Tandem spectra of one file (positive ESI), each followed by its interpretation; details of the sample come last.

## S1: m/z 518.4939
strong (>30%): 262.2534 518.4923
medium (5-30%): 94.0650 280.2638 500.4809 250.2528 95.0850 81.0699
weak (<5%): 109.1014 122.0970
Ion formula C34H64NO2+; adduct and structure open. Estimated probability 1.00. Observed at 21.4 min.
Fragment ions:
  81.0699 C6H9+
  94.0650 C6H8N+
  95.0850 C7H11+
  109.1014 C8H13+
  122.0970 C8H12N+
  250.2528 C17H32N+
  262.2534 C18H32N+
  280.2638 C18H34NO+
  500.4809 C34H62NO+ (loss of H2O)
  518.4923 C34H64NO2+ precursor

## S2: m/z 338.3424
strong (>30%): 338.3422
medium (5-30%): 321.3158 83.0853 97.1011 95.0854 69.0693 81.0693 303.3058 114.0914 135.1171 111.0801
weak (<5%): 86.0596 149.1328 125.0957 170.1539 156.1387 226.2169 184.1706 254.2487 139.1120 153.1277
Tentative: FA 22:1 amide (C22H43NO, [M+H]+). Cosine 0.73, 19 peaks. Observed at 21.2 min.
Fragment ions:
  69.0693 C5H9+
  81.0693 C6H9+
  83.0853 C6H11+
  86.0596 C4H8NO+
  95.0854 C7H11+
  97.1011 C7H13+
  111.0801 C7H11O+
  114.0914 C6H12NO+
  125.0957 C8H13O+
  135.1171 C10H15+
  139.1120 C9H15O+
  149.1328 C11H17+
  156.1387 C9H18NO+
  170.1539 C10H20NO+
  226.2169 C14H28NO+
  254.2487 C16H32NO+ (loss of C6H12)
  303.3058 C22H39+ (loss of H2O + NH3)
  321.3158 C22H41O+ (loss of NH3)
  338.3422 C22H44NO+ precursor

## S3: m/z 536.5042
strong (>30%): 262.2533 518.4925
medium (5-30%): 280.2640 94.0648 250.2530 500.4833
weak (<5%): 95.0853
Ion formula C34H66NO3+; adduct and structure open. Estimated probability 1.00. Observed at 21.4 min.
Fragment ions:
  94.0648 C6H8N+
  95.0853 C7H11+
  250.2530 C17H32N+
  262.2533 C18H32N+
  280.2640 C18H34NO+
  500.4833 C34H62NO+ (loss of 2 H2O)
  518.4925 C34H64NO2+ (loss of H2O)

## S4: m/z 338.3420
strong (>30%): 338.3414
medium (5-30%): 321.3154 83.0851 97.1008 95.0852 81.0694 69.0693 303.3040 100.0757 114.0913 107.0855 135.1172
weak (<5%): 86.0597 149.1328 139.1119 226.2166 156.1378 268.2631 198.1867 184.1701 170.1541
Level 3: C22H43NO | [M+H]+ | FA 22:1 amide or isomer. Compound class: fatty acid amide. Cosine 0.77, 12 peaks. Observed at 21.2 min.
Fragment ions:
  69.0693 C5H9+
  81.0694 C6H9+
  83.0851 C6H11+
  95.0852 C7H11+
  97.1008 C7H13+
  100.0757 C5H10NO+
  107.0855 C8H11+
  114.0913 C6H12NO+
  135.1172 C10H15+
  149.1328 C11H17+
  303.3040 C22H39+ (loss of H2O + NH3)
  321.3154 C22H41O+ (loss of NH3)
  338.3414 C22H44NO+ precursor

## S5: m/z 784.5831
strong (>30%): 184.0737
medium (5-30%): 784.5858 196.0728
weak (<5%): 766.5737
Likely formula C44H82NO8P ([M+H]+, ion C44H83NO8P+). Class: Glycerophospholipids. Estimated probability 0.91. Observed at 21.4 min.
Fragment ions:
  184.0737 C5H15NO4P+
  196.0728 C6H15NO4P+
  766.5737 C44H81NO7P+ (loss of H2O)
  784.5858 C44H83NO8P+ precursor

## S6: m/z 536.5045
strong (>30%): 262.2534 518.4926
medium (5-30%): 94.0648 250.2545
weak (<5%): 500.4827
Ion formula C34H66NO3+; adduct and structure open. Estimated probability 1.00. Observed at 21.4 min.
Fragment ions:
  94.0648 C6H8N+
  262.2534 C18H32N+
  500.4827 C34H62NO+ (loss of 2 H2O)
  518.4926 C34H64NO2+ (loss of H2O)

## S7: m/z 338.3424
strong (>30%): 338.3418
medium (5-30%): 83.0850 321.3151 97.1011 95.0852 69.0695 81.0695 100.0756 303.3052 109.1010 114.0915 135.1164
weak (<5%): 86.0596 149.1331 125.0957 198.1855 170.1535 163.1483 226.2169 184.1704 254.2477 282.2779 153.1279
C22H43NO, [M+H]+: FA 22:1 amide or an isomer (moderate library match). Double-bond position and branching are not determined. Compound class: fatty acid amide. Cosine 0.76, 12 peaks. Observed at 21.0 min.
Fragment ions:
  69.0695 C5H9+
  81.0695 C6H9+
  83.0850 C6H11+
  95.0852 C7H11+
  97.1011 C7H13+
  100.0756 C5H10NO+
  109.1010 C8H13+
  114.0915 C6H12NO+
  135.1164 C10H15+
  149.1331 C11H17+
  303.3052 C22H39+ (loss of H2O + NH3)
  321.3151 C22H41O+ (loss of NH3)
  338.3418 C22H44NO+ precursor

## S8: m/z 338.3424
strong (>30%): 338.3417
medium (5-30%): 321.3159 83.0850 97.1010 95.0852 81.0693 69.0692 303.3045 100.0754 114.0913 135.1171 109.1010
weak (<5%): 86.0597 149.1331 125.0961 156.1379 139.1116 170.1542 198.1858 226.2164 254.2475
C22H43NO, [M+H]+: FA 22:1 amide or an isomer (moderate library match). (fatty acid amide). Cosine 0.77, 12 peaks. Observed at 21.2 min.
Fragment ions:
  69.0692 C5H9+
  81.0693 C6H9+
  83.0850 C6H11+
  95.0852 C7H11+
  97.1010 C7H13+
  100.0754 C5H10NO+
  109.1010 C8H13+
  114.0913 C6H12NO+
  135.1171 C10H15+
  149.1331 C11H17+
  303.3045 C22H39+ (loss of H2O + NH3)
  321.3159 C22H41O+ (loss of NH3)
  338.3417 C22H44NO+ precursor

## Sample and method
Organism or sample type: Montastraea cavernosa
Mass spectrometer: impact II
Preparation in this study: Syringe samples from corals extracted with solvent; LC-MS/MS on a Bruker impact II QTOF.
Health: apparently healthy
Material: coral syringe sample
Study: Broward County SCTLD Diseased, Recovered, Healthy Corals, Cultured Symbiodiniaceae
Keywords: Stony Coral Tissue Loss Disease, Montastraea cavernosa, Cultured Symbiodiniaceae, Field Corals, Corals, Broward County
